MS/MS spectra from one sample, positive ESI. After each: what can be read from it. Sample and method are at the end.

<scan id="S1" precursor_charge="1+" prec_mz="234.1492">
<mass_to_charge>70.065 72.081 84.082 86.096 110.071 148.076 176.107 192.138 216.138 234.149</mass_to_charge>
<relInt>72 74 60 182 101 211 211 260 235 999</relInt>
<ion>"C4H8N+ loss of C10H12O2" "C4H10N+ loss of C10H10O2" "C5H10N+ loss of C9H10O2" "C5H12N+ loss of C9H8O2" "" "C9H10NO+ loss of C5H10O" "C11H14NO+ loss of C3H6O" "C12H18NO+ loss of C2H2O" "C14H18NO+ loss of H2O" "C14H20NO2+ precursor"</ion>
</scan>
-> Composition C14H20NO2+; not identified further. Confidence 1.00. tR 2.2 min.

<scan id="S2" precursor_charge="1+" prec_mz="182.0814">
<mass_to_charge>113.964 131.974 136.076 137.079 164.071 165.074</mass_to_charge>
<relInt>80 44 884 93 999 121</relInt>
<ion>"" "" "C8H10NO+ loss of CH2O2" "" "C9H10NO2+ loss of H2O" ""</ion>
</scan>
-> C9H12NO3+; most likely C9H11NO3 as [M+H]+. No structure assigned. Confidence 0.90. tR 2.7 min.

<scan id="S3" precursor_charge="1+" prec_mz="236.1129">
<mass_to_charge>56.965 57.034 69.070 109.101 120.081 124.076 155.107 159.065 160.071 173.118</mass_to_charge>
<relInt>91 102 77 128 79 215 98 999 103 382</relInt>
<ion>"" "C3H5O+ loss of C6H13NO5" "C5H9+ loss of C4H9NO6" "C8H13+ loss of CH5NO6" "C8H10N+ loss of CH8O6" "C7H10NO+ loss of C2H8O5" "" "C7H11O4+ loss of C2H7NO2" "" ""</ion>
</scan>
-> Composition C9H18NO6+; not identified further. Confidence 0.97. tR 2.6 min.
Possible structures for C9H14O6 [M+NH4]+ (probability): 0.30 triacetin, CC(=O)OCC(COC(C)=O)OC(C)=O; 0.70 not listed

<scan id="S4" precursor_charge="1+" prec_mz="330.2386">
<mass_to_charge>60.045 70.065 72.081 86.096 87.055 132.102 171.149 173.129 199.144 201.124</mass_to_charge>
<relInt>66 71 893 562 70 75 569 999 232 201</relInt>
<ion>"C2H6NO+" "C4H8N+" "C4H10N+" "C5H12N+" "C3H7N2O+" "C6H14NO2+ loss of C10H18N2O2" "C9H19N2O+ loss of C7H13NO3" "C8H17N2O2+ loss of C8H15NO2" "C10H19N2O2+ loss of C6H13NO2" "C9H17N2O3+ loss of C7H15NO"</ion>
</scan>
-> C16H32N3O4+; most likely C16H31N3O4 as [M+H]+. No structure assigned. Confidence 0.99. tR 2.2 min.
Possible structures for C16H31N3O4 [M+H]+ (probability): 0.30 Val-Val-Ile, CCC(C)C(NC(=O)C(NC(=O)C(N)C(C)C)C(C)C)C(=O)O; 0.09 Val-Val-Leu, CC(C)CC(NC(=O)C(NC(=O)C(N)C(C)C)C(C)C)C(=O)O; 0.61 not listed

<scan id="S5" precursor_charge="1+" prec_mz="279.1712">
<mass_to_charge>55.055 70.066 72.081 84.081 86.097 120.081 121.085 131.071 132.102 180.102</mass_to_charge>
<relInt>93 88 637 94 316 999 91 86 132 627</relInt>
<ion>"C4H7+" "C4H8N+" "C4H10N+" "C5H10N+ loss of C10H13NO3" "C5H12N+ loss of C10H11NO3" "C8H10N+ loss of C7H13NO3" "" "C6H11O3+ loss of C9H12N2" "C6H14NO2+ loss of C9H9NO" "C10H14NO2+ loss of C5H9NO"</ion>
</scan>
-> C15H23N2O3+; most likely C15H22N2O3 as [M+H]+. No structure assigned. Confidence 0.83. tR 2.6 min.

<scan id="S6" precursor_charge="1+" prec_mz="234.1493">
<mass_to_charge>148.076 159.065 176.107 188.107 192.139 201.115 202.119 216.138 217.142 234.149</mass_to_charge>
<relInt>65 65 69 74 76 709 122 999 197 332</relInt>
<ion>"C9H10NO+ loss of C5H10O" "" "C11H14NO+ loss of C3H6O" "C12H14NO+ loss of C2H6O" "C12H18NO+ loss of C2H2O" "C13H15NO+•" "" "C14H18NO+ loss of H2O" "" "C14H20NO2+ precursor"</ion>
</scan>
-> Composition C14H20NO2+; not identified further. Confidence 1.00. tR 2.6 min.

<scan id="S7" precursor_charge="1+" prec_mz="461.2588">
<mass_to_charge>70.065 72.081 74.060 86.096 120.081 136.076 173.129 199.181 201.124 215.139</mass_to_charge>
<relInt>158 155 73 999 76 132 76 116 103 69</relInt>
<ion>"C4H8N+" "C4H10N+" "C3H8NO+" "C5H12N+" "C8H10N+" "C8H10NO+" "C8H17N2O2+" "C11H23N2O+" "C9H17N2O3+" "C10H19N2O3+"</ion>
</scan>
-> Composition C20H37N4O8+; not identified further. Confidence 0.97. tR 2.1 min.

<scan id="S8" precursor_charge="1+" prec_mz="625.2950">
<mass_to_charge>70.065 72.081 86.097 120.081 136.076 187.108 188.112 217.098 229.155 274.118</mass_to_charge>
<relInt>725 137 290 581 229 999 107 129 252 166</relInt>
<ion>"C4H8N+" "C4H10N+" "C5H12N+" "C8H10N+" "C8H10NO+" "C8H15N2O3+" "" "C12H13N2O2+" "C11H21N2O3+" "C14H16N3O3+"</ion>
</scan>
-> C31H41N6O8+; most likely C31H40N6O8 as [M+H]+. No structure assigned. Confidence 0.98. tR 2.6 min.
Possible structures for C31H40N6O8 [M+H]+ (probability): 0.21 CC(NC(=O)C1CCCN1C(=O)C(Cc1ccccc1)NC(=O)CNC(=O)C(CO)NC(=O)C(N)Cc1ccccc1)C(=O)O (in silico); 0.79 not listed

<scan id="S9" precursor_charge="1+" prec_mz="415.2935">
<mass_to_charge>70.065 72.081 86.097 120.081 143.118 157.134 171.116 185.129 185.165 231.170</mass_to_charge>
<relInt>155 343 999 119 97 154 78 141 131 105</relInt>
<ion>"C4H8N+" "C4H10N+" "C5H12N+" "C8H10N+" "C7H15N2O+" "C8H17N2O+" "" "C9H17N2O2+" "C10H21N2O+" "C11H23N2O3+ loss of C9H16N2O2"</ion>
</scan>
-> C20H39N4O5+; most likely C20H38N4O5 as [M+H]+. No structure assigned. Confidence 0.96. tR 2.6 min.

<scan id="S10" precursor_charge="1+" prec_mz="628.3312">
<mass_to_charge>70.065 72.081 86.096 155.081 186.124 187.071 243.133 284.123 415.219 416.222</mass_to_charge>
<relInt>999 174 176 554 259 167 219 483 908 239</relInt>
<ion>"C4H8N+" "C4H10N+" "C5H12N+" "C7H11N2O2+" "C8H16N3O2+" "C7H11N2O4+" "C11H19N2O4+" "C12H18N3O5+" "C18H31N4O7+" ""</ion>
</scan>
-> C27H46N7O10+; most likely C27H45N7O10 as [M+H]+. No structure assigned. Confidence 0.93. tR 2.2 min.

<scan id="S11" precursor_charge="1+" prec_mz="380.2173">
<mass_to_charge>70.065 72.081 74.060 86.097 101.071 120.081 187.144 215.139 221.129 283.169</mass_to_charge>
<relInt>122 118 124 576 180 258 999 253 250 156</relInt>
<ion>"C4H8N+" "C4H10N+" "C3H8NO+" "C5H12N+" "C4H9N2O+" "C8H10N+" "C9H19N2O2+ loss of C10H11NO3" "C10H19N2O3+ loss of C9H11NO2" "C12H17N2O2+ loss of C7H13NO3" "C17H21N3O+•"</ion>
</scan>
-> C19H30N3O5+; most likely C19H29N3O5 as [M+H]+. No structure assigned. Confidence 0.95. tR 2.5 min.
Possible structures for C19H29N3O5 [M+H]+ (probability): 0.44 Thr-Ile-Phe, CCC(C)C(NC(=O)C(N)C(C)O)C(=O)NC(Cc1ccccc1)C(=O)O; 0.07 Thr-Leu-Phe, CC(C)CC(NC(=O)C(N)C(C)O)C(=O)NC(Cc1ccccc1)C(=O)O; 0.49 not listed

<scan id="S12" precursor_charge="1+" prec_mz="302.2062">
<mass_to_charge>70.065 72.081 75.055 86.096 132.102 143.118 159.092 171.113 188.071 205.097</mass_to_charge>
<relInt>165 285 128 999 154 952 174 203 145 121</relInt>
<ion>"C4H8N+" "C4H10N+" "C2H7N2O+" "C5H12N+" "C6H14NO2+ loss of C8H14N2O2" "C7H15N2O+ loss of C7H13NO3" "C10H11N2+ loss of C4H17NO4" "C8H15N2O2+ loss of C6H13NO2" "" ""</ion>
</scan>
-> C14H28N3O4+; most likely C14H27N3O4 as [M+H]+. No structure assigned. Confidence 0.92. tR 2.2 min.
Possible structures for C14H27N3O4 [M+H]+ (probability): 0.17 Ala-Val-Ile, CCC(C)C(NC(=O)C(NC(=O)C(C)N)C(C)C)C(=O)O; 0.12 Ala-Val-Leu, CC(C)CC(NC(=O)C(NC(=O)C(C)N)C(C)C)C(=O)O; 0.71 not listed

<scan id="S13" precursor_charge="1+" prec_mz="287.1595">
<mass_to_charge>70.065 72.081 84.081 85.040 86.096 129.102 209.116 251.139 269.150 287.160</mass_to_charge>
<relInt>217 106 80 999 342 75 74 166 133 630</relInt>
<ion>"C4H8N+" "C4H10N+" "C5H10N+" "C3H5N2O+" "C5H12N+" "C6H13N2O+ loss of C7H10O4" "" "C13H19N2O3+ loss of 2 H2O" "C13H21N2O4+ loss of H2O" "C13H23N2O5+ precursor"</ion>
</scan>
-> Composition C13H23N2O5+; not identified further. Confidence 0.99. tR 2.3 min.

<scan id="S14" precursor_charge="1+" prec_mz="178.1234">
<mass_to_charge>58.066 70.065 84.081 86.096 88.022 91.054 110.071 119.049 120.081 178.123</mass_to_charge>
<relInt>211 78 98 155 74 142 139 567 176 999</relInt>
<ion>"C3H8N+ loss of C8H8O" "C4H8N+ loss of C7H8O" "C5H10N+ loss of C6H6O" "C5H12N+ loss of C6H4O" "" "C7H7+ loss of C4H9NO" "" "C8H7O+ loss of C3H9N" "C8H10N+ loss of C3H6O" "C11H16NO+ precursor"</ion>
</scan>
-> Composition C11H16NO+; not identified further. Confidence 0.98. tR 2.2 min.
Possible structures for C11H16NO [M]+ (probability): 0.39 trimethyl(phenacyl)azanium, C[N+](C)(C)CC(=O)c1ccccc1; 0.61 not listed

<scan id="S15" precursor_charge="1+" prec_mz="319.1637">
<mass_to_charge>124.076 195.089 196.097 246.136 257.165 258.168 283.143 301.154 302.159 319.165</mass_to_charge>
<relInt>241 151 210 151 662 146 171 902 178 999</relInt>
<ion>"C7H10NO+ loss of C10H13NO3" "C10H13NO3+•" "C10H14NO3+ loss of C7H9NO" "C14H18N2O2+•" "C16H21N2O+ loss of CH2O3" "" "C17H19N2O2+ loss of 2 H2O" "C17H21N2O3+ loss of H2O" "" "C17H23N2O4+ precursor"</ion>
</scan>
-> C17H23N2O4+; most likely C17H22N2O4 as [M+H]+. No structure assigned. Confidence 0.93. tR 2.7 min.

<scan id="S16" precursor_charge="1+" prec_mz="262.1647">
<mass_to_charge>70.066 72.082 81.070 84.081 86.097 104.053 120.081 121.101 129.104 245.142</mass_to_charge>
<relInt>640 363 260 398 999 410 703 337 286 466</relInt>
<ion>"C4H8N+ loss of C8H16O5" "C4H10N+ loss of C8H14O5" "C6H9+ loss of C6H15NO5" "C5H10N+ loss of C7H14O5" "C5H12N+ loss of C7H12O5" "" "C8H10N+ loss of C4H14O5" "C9H13+ loss of C3H11NO5" "" ""</ion>
</scan>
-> Composition C12H24NO5+; not identified further. Likely class: Carboxylic acids and derivatives. Confidence 0.96. tR 2.4 min.

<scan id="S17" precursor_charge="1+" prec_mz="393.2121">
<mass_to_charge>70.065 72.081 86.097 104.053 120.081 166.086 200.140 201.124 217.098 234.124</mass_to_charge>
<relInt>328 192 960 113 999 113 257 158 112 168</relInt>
<ion>"C4H8N+" "C4H10N+" "C5H12N+" "" "C8H10N+" "C9H12NO2+" "C9H18N3O2+ loss of C10H11NO3" "C9H17N2O3+ loss of C10H12N2O2" "C12H13N2O2+ loss of C7H16N2O3" "C12H16N3O2+ loss of C7H13NO3"</ion>
</scan>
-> C19H29N4O5+; most likely C19H28N4O5 as [M+H]+. No structure assigned. Confidence 0.98. tR 2.6 min.

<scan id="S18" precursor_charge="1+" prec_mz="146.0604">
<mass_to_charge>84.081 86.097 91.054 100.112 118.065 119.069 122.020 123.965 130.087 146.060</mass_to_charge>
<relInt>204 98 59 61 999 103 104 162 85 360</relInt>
<ion>"" "" "C7H7+ loss of C2HNO" "" "C8H8N+ loss of CO" "" "" "" "" "C9H8NO+ precursor"</ion>
</scan>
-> Composition C9H8NO+; not identified further. Likely class: Indoles and derivatives. Confidence 1.00. tR 2.7 min.

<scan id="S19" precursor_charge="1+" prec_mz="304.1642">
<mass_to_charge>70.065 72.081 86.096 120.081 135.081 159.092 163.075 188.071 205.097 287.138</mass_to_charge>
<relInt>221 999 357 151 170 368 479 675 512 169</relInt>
<ion>"C4H8N+" "C4H10N+" "C5H12N+" "C8H10N+ loss of C8H12N2O3" "C9H11O+ loss of C7H11N3O2" "C10H11N2+ loss of C6H11NO3" "C10H11O2+ loss of C6H11N3O" "C11H10NO2+ loss of C5H12N2O" "C11H13N2O2+ loss of C5H9NO" "C16H19N2O3+ loss of NH3"</ion>
</scan>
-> C16H21N3O3, [M+H]+: Val-trp or an isomer (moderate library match). CC(C)C(N)C(=O)NC(Cc1c[nH]c2ccccc12)C(=O)O. tR 2.1 min.

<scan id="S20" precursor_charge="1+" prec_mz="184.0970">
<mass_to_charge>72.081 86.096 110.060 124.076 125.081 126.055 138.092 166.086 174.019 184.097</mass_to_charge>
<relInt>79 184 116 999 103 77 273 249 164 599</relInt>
<ion>"C4H10N+ loss of C5H4O3" "C5H12N+ loss of C4H2O3" "C6H8NO+ loss of C3H6O2" "C7H10NO+ loss of C2H4O2" "" "C6H8NO2+ loss of C3H6O" "C8H12NO+ loss of CH2O2" "C9H12NO2+ loss of H2O" "" "C9H14NO3+ precursor"</ion>
</scan>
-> C9H14NO3+; most likely C9H13NO3 as [M+H]+. No structure assigned. Confidence 0.87. tR 2.1 min.
Possible structures for C9H13NO3 [M+H]+ (probability): 0.07 CC1(C)OC(=O)C2C(=O)NCCC21; 0.04 O=C(O)CC12CCCN1C(=O)CC2 (in silico); 0.89 not listed

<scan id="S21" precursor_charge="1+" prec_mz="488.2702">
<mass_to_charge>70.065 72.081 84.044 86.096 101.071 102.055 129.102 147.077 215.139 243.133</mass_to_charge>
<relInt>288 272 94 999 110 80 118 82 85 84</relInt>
<ion>"C4H8N+" "C4H10N+" "C4H6NO+" "C5H12N+" "C4H9N2O+" "C4H8NO2+" "C6H13N2O+" "C5H11N2O3+" "C10H19N2O3+" "C11H19N2O4+"</ion>
</scan>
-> Composition C21H38N5O8+; not identified further. Confidence 0.97. tR 2.0 min.

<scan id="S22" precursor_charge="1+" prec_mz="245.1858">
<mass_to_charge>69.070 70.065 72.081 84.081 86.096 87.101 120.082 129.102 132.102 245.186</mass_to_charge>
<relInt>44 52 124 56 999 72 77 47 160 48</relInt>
<ion>"C5H9+ loss of C7H16N2O3" "C4H8N+ loss of C8H17NO3" "C4H10N+ loss of C8H15NO3" "C5H10N+ loss of C7H15NO3" "C5H12N+ loss of C7H13NO3" "" "" "C6H13N2O+ loss of C6H12O2" "C6H14NO2+ loss of C6H11NO" "C12H25N2O3+ precursor"</ion>
</scan>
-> C12H25N2O3+; most likely C12H24N2O3 as [M+H]+. No structure assigned. Likely class: Carboxylic acids and derivatives. Confidence 0.94. tR 2.2 min.
Possible structures for C12H24N2O3 [M+H]+ (probability): 0.06 Isoleucylisoleucine, CCC(C)C(N)C(=O)NC(C(=O)O)C(C)CC; 0.05 Leucylleucine, CC(C)CC(N)C(=O)NC(CC(C)C)C(=O)O; 0.05 H-Leu-Ile-OH, CCC(C)C(NC(=O)C(N)CC(C)C)C(=O)O; 0.04 H-Ile-Leu-OH, CCC(C)C(N)C(=O)NC(CC(C)C)C(=O)O; 0.80 not listed

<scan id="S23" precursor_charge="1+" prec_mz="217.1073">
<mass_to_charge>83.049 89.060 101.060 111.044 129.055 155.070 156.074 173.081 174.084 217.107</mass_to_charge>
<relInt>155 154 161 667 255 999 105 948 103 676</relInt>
<ion>"C5H7O+ loss of C5H10O4" "C4H9O2+ loss of C6H8O3" "C5H9O2+ loss of C5H8O3" "C6H7O2+ loss of C4H10O3" "C6H9O3+ loss of C4H8O2" "C8H11O3+ loss of C2H6O2" "" "C8H13O4+ loss of C2H4O" "" "C10H17O5+ precursor"</ion>
</scan>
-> Composition C10H17O5+; not identified further. Confidence 0.99. tR 2.4 min.

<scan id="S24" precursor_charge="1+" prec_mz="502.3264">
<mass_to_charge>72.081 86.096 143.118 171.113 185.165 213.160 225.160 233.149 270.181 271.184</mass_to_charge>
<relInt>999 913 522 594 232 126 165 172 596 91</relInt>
<ion>"C4H10N+" "C5H12N+" "C7H15N2O+" "C8H15N2O2+" "C10H21N2O+" "C11H21N2O2+" "C12H21N2O2+" "C10H21N2O4+" "C13H24N3O3+" ""</ion>
</scan>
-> C23H44N5O7+; most likely C23H43N5O7 as [M+H]+. No structure assigned. Confidence 0.99. tR 2.3 min.

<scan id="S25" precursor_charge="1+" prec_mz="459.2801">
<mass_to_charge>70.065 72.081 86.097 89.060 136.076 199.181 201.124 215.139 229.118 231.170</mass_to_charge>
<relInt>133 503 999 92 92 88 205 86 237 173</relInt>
<ion>"C4H8N+" "C4H10N+" "C5H12N+" "C4H9O2+" "C8H10NO+" "C11H23N2O+" "C9H17N2O3+" "C10H19N2O3+" "C10H17N2O4+" "C11H23N2O3+"</ion>
</scan>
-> C21H39N4O7+; most likely C21H38N4O7 as [M+H]+. No structure assigned. Confidence 0.98. tR 2.3 min.
Possible structures for C21H38N4O7 [M+H]+ (probability): 0.16 CC(C)CC(NC(=O)C(NC(=O)C(N)CCC(=O)O)C(C)C)C(=O)NC(C(=O)O)C(C)C (in silico); 0.84 not listed

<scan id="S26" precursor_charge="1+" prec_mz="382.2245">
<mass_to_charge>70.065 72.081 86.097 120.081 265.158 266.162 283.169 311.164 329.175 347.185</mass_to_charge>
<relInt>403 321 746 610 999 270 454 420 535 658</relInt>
<ion>"" "" "" "" "C19H21O+ loss of CH11NO5" "" "C19H23O2+ loss of CH9NO4" "C20H23O3+ loss of H9NO3" "C20H25O4+ loss of 2 H2O + NH3" "C20H27O5+ loss of H2O + NH3"</ion>
</scan>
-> Composition C20H32NO6+; not identified further. Confidence 0.91. tR 2.5 min.

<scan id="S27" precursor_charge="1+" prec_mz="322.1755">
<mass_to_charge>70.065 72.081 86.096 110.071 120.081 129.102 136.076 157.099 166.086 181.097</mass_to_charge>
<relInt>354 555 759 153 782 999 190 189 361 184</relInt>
<ion>"C4H8N+" "C4H10N+" "C5H12N+" "C5H8N3+" "C8H10N+" "C6H13N2O+ loss of C10H11NO3" "C8H10NO+ loss of C8H14N2O3" "" "C9H12NO2+ loss of C7H12N2O2" "C9H13N2O2+ loss of C7H11NO2"</ion>
</scan>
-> C16H24N3O4+; most likely C16H23N3O4 as [M+H]+. No structure assigned. Confidence 0.97. tR 2.2 min.

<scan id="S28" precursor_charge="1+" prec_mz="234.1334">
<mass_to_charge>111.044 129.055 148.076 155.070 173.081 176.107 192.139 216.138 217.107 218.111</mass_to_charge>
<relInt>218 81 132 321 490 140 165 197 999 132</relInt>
<ion>"C6H7O2+ loss of C4H13NO3" "C6H9O3+ loss of C4H11NO2" "" "C8H11O3+ loss of C2H9NO2" "C8H13O4+ loss of C2H7NO" "" "" "" "C10H17O5+ loss of NH3" ""</ion>
</scan>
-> Composition C10H20NO5+; not identified further. Confidence 1.00. tR 2.4 min.

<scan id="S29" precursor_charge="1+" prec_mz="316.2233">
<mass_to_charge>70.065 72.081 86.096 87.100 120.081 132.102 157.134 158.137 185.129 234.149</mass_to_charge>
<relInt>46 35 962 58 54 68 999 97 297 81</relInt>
<ion>"C4H8N+" "" "C5H12N+" "" "C8H10N+ loss of C7H20N2O4" "C6H14NO2+ loss of C9H16N2O2" "C8H17N2O+ loss of C7H13NO3" "" "C9H17N2O2+ loss of C6H13NO2" "C14H20NO2+ loss of CH10N2O2"</ion>
</scan>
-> C15H30N3O4+; most likely C15H29N3O4 as [M+H]+. No structure assigned. Confidence 1.00. tR 2.3 min.
Possible structures for C15H29N3O4 [M+H]+ (probability): 0.08 Ala-Ile-Ile, CCC(C)C(NC(=O)C(NC(=O)C(C)N)C(C)CC)C(=O)O; 0.06 Ala-Ile-Leu, CCC(C)C(NC(=O)C(C)N)C(=O)NC(CC(C)C)C(=O)O; 0.05 Ala-Leu-Ile, CCC(C)C(NC(=O)C(CC(C)C)NC(=O)C(C)N)C(=O)O; 0.03 Ala-Leu-Leu, CC(C)CC(NC(=O)C(CC(C)C)NC(=O)C(C)N)C(=O)O; 0.78 not listed

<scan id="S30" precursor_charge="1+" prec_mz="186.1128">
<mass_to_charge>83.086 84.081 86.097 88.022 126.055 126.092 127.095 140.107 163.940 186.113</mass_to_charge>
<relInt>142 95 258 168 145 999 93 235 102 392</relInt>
<ion>"C6H11+ loss of C3H5NO3" "C5H10N+ loss of C4H6O3" "C5H12N+ loss of C4H4O3" "" "C6H8NO2+ loss of C3H8O" "C7H12NO+ loss of C2H4O2" "" "C8H14NO+ loss of CH2O2" "" "C9H16NO3+ precursor"</ion>
</scan>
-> Composition C9H16NO3+; not identified further. Confidence 0.99. tR 2.3 min.

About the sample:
Sample origin: Mus musculus
Instrument: Q-Exactive
Preparation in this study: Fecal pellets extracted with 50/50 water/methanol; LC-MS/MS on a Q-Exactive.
This injection: medium: high-fat diet; latitude and longitude as deposited: 32.84 N, 117.26 W; genotype: LDLR knockout; extract: 50/50 water/methanol; material: feces; time: collection 4; cage: 2; treatment: intermittent hypoxia (IHH); dose: 8 weeks; setting: In chamber
Project: Mouse Fecal Metabolites
Keywords: Mouse, Fecal, Feces
